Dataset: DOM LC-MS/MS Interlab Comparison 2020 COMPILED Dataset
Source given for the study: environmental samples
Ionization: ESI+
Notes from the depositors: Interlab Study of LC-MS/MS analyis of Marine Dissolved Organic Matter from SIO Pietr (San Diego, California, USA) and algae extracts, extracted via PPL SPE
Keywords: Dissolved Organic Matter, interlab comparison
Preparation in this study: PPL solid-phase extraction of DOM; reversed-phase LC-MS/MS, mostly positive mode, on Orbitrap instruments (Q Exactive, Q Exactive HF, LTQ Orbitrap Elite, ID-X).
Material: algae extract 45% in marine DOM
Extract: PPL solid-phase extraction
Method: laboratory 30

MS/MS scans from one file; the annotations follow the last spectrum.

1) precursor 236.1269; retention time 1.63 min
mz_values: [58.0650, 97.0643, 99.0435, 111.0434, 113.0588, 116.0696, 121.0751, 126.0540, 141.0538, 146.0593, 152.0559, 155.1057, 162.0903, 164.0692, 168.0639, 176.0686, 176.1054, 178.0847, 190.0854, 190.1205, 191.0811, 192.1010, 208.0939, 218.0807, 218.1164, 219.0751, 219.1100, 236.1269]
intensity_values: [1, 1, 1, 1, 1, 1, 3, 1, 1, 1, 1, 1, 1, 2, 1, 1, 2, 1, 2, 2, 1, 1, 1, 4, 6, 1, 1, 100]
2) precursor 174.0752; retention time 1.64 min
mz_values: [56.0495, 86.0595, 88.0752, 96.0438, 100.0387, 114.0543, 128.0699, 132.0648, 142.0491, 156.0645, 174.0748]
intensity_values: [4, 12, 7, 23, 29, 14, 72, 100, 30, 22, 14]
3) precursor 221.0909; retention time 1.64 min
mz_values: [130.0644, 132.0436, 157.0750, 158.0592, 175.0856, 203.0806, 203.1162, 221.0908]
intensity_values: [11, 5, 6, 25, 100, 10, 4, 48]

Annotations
1 (236.1269): Ion formula C13H18NO3+; adduct and structure open.
Assigned peaks: m/z 58.0650 C3H8N+; m/z 97.0643 C6H9O+; m/z 99.0435 C5H7O2+; m/z 111.0434 C6H7O2+; m/z 113.0588 C6H9O2+; m/z 116.0696 C5H10NO2+; m/z 126.0540 C6H8NO2+; m/z 141.0538 C7H9O3+ loss of C6H9N; m/z 146.0593 C9H8NO+ loss of C4H10O2; m/z 155.1057 C9H15O2+ loss of C4H3NO; m/z 162.0903 C10H12NO+ loss of C3H6O2; m/z 164.0692 C9H10NO2+ loss of C4H8O; m/z 168.0639 C8H10NO3+ loss of C5H8; m/z 176.0686 C10H10NO2+ loss of C3H8O; m/z 176.1054 C11H14NO+ loss of C2H4O2; m/z 178.0847 C10H12NO2+ loss of C3H6O; m/z 190.0854 C11H12NO2+ loss of C2H6O; m/z 192.1010 C11H14NO2+ loss of C2H4O; m/z 218.1164 C13H16NO2+ loss of H2O; m/z 236.1269 precursor
2 (174.0752): Likely formula C7H11NO4 ([M+H]+, ion C7H12NO4+). Likely class: Carboxylic acids and derivatives.
Assigned peaks: m/z 56.0495 C3H6N+; m/z 86.0595 C4H8NO+ loss of C3H4O3; m/z 88.0752 C4H10NO+ loss of C3H2O3; m/z 96.0438 C5H6NO+ loss of C2H6O3; m/z 100.0387 C4H6NO2+ loss of C3H6O2; m/z 114.0543 C5H8NO2+ loss of C2H4O2; m/z 128.0699 C6H10NO2+ loss of CH2O2; m/z 132.0648 C5H10NO3+ loss of C2H2O; m/z 142.0491 C6H8NO3+ loss of CH4O; m/z 156.0645 C7H10NO3+ loss of H2O; m/z 174.0748 precursor
3 (221.0909): Likely formula C11H12N2O3 ([M+H]+, ion C11H13N2O3+). Likely class: Indoles and derivatives.
Candidates for C11H12N2O3 [M+H]+, with the chance of each: Oxindolylalanine, NC(CC1C(=O)Nc2ccccc21)C(=O)O, p=0.51; O=C(O)C1CC2c3ccccc3NOC2N1, p=0.04; 2-(3-amino-2-oxo-3,4-dihydro-1H-quinolin-4-yl)acetic acid, NC1C(=O)Nc2ccccc2C1CC(=O)O, p=0.04; O=C(O)C1CC2(O)c3ccccc3NC2N1, p=0.03; not listed, p=0.38
Assigned peaks: m/z 130.0644 C9H8N+ loss of C2H5NO3; m/z 132.0436 C8H6NO+ loss of C3H7NO2; m/z 157.0750 C10H9N2+ loss of CH2O2 + H2O; m/z 158.0592 C10H8NO+ loss of CH5NO2; m/z 175.0856 C10H11N2O+ loss of CH2O2; m/z 203.0806 C11H11N2O2+ loss of H2O; m/z 221.0908 precursor
